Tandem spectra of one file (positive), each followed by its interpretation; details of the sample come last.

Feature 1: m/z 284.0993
(83.0849 4), (84.0781 3), (95.0819 4), (110.0715 3), (111.1164 5), (116.0692 4), (120.0797 5) (C8H10N+), (135.0286 8) (C4H7O5+), (136.0719 4), (152.0566 100) (C5H6N5O+), (153.0401 10) (C5H5N4O2+), (153.0630 7), (166.0812 7), (167.0961 4), (213.1251 5), (219.2115 8), (237.2295 4), (239.0266 3), (247.2507 3), (257.2498 18), (269.1569 4), (284.1000 12) (C10H14N5O5+ (precursor))
ID: Ion formula C10H14N5O5+; adduct and structure open. Estimated probability 0.98. Retention time: 1.1 min.

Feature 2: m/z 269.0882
(109.0276 4) (C6H5O2+), (117.0521 7), (119.0363 11) (C7H5NO+•), (120.0632 8), (120.0810 19) (C8H10N+), (121.0660 3), (127.0385 6) (C6H7O3+), (127.0849 4), (136.0634 13) (C7H8N2O+•), (137.0455 100) (C5H5N4O+), (138.0532 15) (C5H6N4O+•), (152.0569 45) (C7H8N2O2+•), (153.0381 6), (155.0381 4), (155.0815 4) (C7H11N2O2+), (166.0865 5) (C9H12NO2+), (169.0956 3), (177.0077 5), (193.0989 3), (255.1327 7), (263.0993 3), (269.0910 8)
ID: Likely formula C10H12N4O5 ([M+H]+, ion C10H13N4O5+). Likely class: Purine nucleosides. Estimated probability 0.90. Retention time: 1.1 min.
Candidates for C10H12N4O5 [M+H]+, with the chance of each: Allopurinol riboside, OCC1OC(n2ncc3c(O)ncnc32)C(O)C1O 0.26; Inosine, O=c1nc[nH]c2c1ncn2C1OC(CO)C(O)C1O 0.03; other 0.71

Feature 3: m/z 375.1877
(84.0435 14) (C4H6NO+), (86.0941 41), (102.0537 12), (129.1001 19), (132.1017 30) (C6H14NO2+), (155.0820 10) (C7H11N2O2+), (181.0616 19), (187.1082 22) (C8H15N2O3+), (189.1230 12) (C8H17N2O3+), (215.1381 21) (C10H19N2O3+), (216.0962 30), (217.1186 22) (C9H17N2O4+), (226.0820 12) (C9H12N3O4+), (243.1335 19) (C11H19N2O4+), (244.0932 100) (C9H14N3O5+), (341.1377 11), (356.1890 16), (357.1811 23), (358.1611 18) (C15H24N3O7+), (373.2072 43), (373.2445 27), (375.1875 76) (C15H27N4O7+ (precursor))
ID: Likely formula C15H26N4O7 ([M+H]+, ion C15H27N4O7+). Estimated probability 0.94. Retention time: 1.9 min.

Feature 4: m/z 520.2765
(86.0939 5), (120.0801 32) (C8H10N+), (121.0854 5), (136.0750 10) (C8H10NO+), (143.1179 13) (C7H15N2O+), (171.1114 10), (187.0724 6), (187.1069 6) (C8H15N2O3+), (203.1023 100) (C8H15N2O4+), (204.1072 11), (217.1298 7) (C8H17N4O3+), (230.1156 7), (273.1180 4) (C10H17N4O5+), (274.1035 5) (C10H16N3O6+), (318.1103 5), (318.1825 7), (350.1714 17) (C17H24N3O5+), (389.1477 5), (517.2817 13), (517.7726 5), (518.2778 16), (520.2770 60) (C25H38N5O7+ (precursor))
ID: Likely formula C25H37N5O7 ([M+H]+, ion C25H38N5O7+). Likely class: Polypeptides. Estimated probability 0.94. Retention time: 2.7 min.

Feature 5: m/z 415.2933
(86.0941 56), (87.0996 12), (116.0690 14), (120.0790 26), (129.1021 32) (C6H13N2O+), (136.0757 20) (C8H10NO+), (157.1331 39) (C8H17N2O+), (185.1275 82) (C9H17N2O2+), (186.1291 16), (215.1394 14) (C10H19N2O3+), (231.1695 100) (C11H23N2O3+), (232.1727 14), (272.1778 15), (284.1970 73) (C14H26N3O3+), (285.2021 12), (300.1702 16), (407.2462 12), (412.8920 11), (413.2349 21), (413.2802 12), (413.7564 14), (415.2907 66) (C20H39N4O5+ (precursor))
ID: Likely formula C20H38N4O5 ([M+H]+, ion C20H39N4O5+). Likely class: Polypeptides. Estimated probability 0.94. Retention time: 3.2 min.

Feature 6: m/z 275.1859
(83.0852 6) (C6H11+), (91.0508 8), (95.0831 9), (119.0853 11) (C9H11+), (121.0993 11), (129.0701 7) (C10H9+), (133.1016 9) (C10H13+), (147.1177 47), (149.1289 8), (157.1005 18) (C12H13+), (165.1267 32) (C11H17O+), (175.1098 31), (176.1150 10), (193.1224 18) (C12H17O2+), (211.1328 40) (C12H19O3+), (221.1571 7), (229.1431 100) (C12H21O4+), (230.1452 26), (231.1544 9), (240.1790 7), (257.1748 26) (C14H25O4+), (266.1491 9)
ID: Likely formula C14H26O5 ([M+H]+, ion C14H27O5+). Estimated probability 0.95. Retention time: 5.0 min.
Candidates for C14H26O5 [M+H]+, with the chance of each: 12-ethoxy-3-hydroxy-12-oxododecanoic acid, CCOC(=O)CCCCCCCCC(O)CC(=O)O 0.21; CCOC(=O)CC(O)CCCCCCCCC(=O)O (in silico) 0.09; other 0.70

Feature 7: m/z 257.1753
(81.0659 3), (93.0697 3), (97.0679 3), (121.0998 6), (133.0977 3), (134.1055 3), (147.1173 16) (C11H15+), (148.1194 3), (157.1056 4), (165.1278 19) (C11H17O+), (175.1116 8) (C12H15O+), (193.1215 8) (C12H17O2+), (194.1270 3), (211.1333 24) (C12H19O3+), (212.1390 3), (225.1319 9), (229.1435 100) (C12H21O4+), (230.1467 20), (237.1421 3), (239.1703 4), (239.1962 9), (257.1766 30) (C14H25O4+ (precursor))
ID: Likely formula C14H24O4 ([M+H]+, ion C14H25O4+). Estimated probability 0.92. Retention time: 6.3 min.
Candidates for C14H24O4 [M+H]+, with the chance of each: CCOC(=O)CCCCCCCC1CCC(=O)O1 (in silico) 0.19; other 0.81

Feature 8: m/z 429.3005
(145.1021 4), (155.0862 5) (C12H11+), (157.0980 3), (169.1013 6) (C13H13+), (171.1175 3) (C13H15+), (173.0954 12) (C12H13O+), (183.1162 9) (C14H15+), (195.1160 3) (C15H15+), (197.1327 3) (C15H17+), (209.1339 5), (210.1409 8) (C16H18+•), (211.1474 6) (C16H19+), (275.2018 4), (353.2480 19) (C24H33O2+), (354.2531 5), (365.2850 4), (375.2698 3), (393.2807 14), (394.2822 4), (411.2899 57) (C27H39O3+), (412.2932 15), (429.3009 100) (C27H41O4+ (precursor))
ID: Ion formula C27H41O4+; adduct and structure open. Estimated probability 0.98. Retention time: 7.4 min.

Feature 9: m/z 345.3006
(79.0518 11), (81.0681 16), (83.0814 13), (95.0864 19) (C7H11+), (97.1006 20) (C7H13+), (109.0998 14), (111.1159 14) (C8H15+), (123.1161 26) (C9H15+), (125.1283 11), (133.1003 16) (C10H13+), (147.1158 15) (C11H15+), (163.1474 9) (C12H19+), (193.1589 14), (245.2278 62), (263.2361 91) (C18H31O+), (264.2374 22), (309.2769 100) (C20H37O2+), (310.2810 20), (325.2791 12), (327.2902 43) (C20H39O3+), (328.2963 19), (343.3806 10)
ID: Likely formula C20H40O4 ([M+H]+, ion C20H41O4+). Likely class: Fatty Acyls. Estimated probability 0.95. Retention time: 8.1 min.

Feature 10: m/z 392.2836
(83.0835 3), (126.0209 100) (C2H8NO3S+), (127.0250 4), (128.0210 5), (267.2675 5) (C18H35O+), (348.2442 4), (390.2724 4), (392.2854 34) (C20H42NO4S+ (precursor))
ID: Likely formula C20H41NO4S ([M+H]+, ion C20H42NO4S+). Likely class: Fatty Acyls. Estimated probability 0.97. Retention time: 9.0 min.
Candidates for C20H41NO4S [M+H]+, with the chance of each: Tau-C18:0, CCCCCCCCCCCCCCCCCC(=O)NCCS(=O)(=O)O 0.34; other 0.66

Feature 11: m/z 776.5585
(95.0850 3), (123.1149 4), (131.0863 5) (C10H11+), (135.0799 4) (C9H11O+), (135.1134 4), (184.0739 75) (C5H15NO4P+), (294.3178 11), (295.3221 5), (307.3004 12), (308.3078 4), (339.2918 4), (385.2738 100) (C25H37O3+), (386.2769 25), (389.3063 6), (392.2932 35), (393.2948 7), (508.2840 10), (635.5407 14) (C43H71O3+), (636.5425 4), (774.5538 4), (774.6336 13), (776.5606 66) (C45H79NO7P+ (precursor))
ID: Ion formula C45H79NO7P+; adduct and structure open. Likely class: Glycerophospholipids. Estimated probability 1.00. Retention time: 11.8 min.

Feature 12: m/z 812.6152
(124.9993 4), (184.0733 100) (C5H15NO4P+), (185.0772 5), (808.5770 4), (809.5909 6), (810.5975 13), (812.6186 16) (C46H87NO8P+ (precursor))
ID: Fragments are those of a phosphatidylcholine. Mass fits PC 38:3, C46H86NO8P, as [M+H]+. Sum composition; the individual chains are not resolved. Retention time: 12.1 min.

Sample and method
Organism: Mus musculus
Mass spectrometer: maXis
Preparation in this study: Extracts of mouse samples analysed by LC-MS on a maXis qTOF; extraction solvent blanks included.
Genotype: Iga knockout
Model: MUP-uPA
Title: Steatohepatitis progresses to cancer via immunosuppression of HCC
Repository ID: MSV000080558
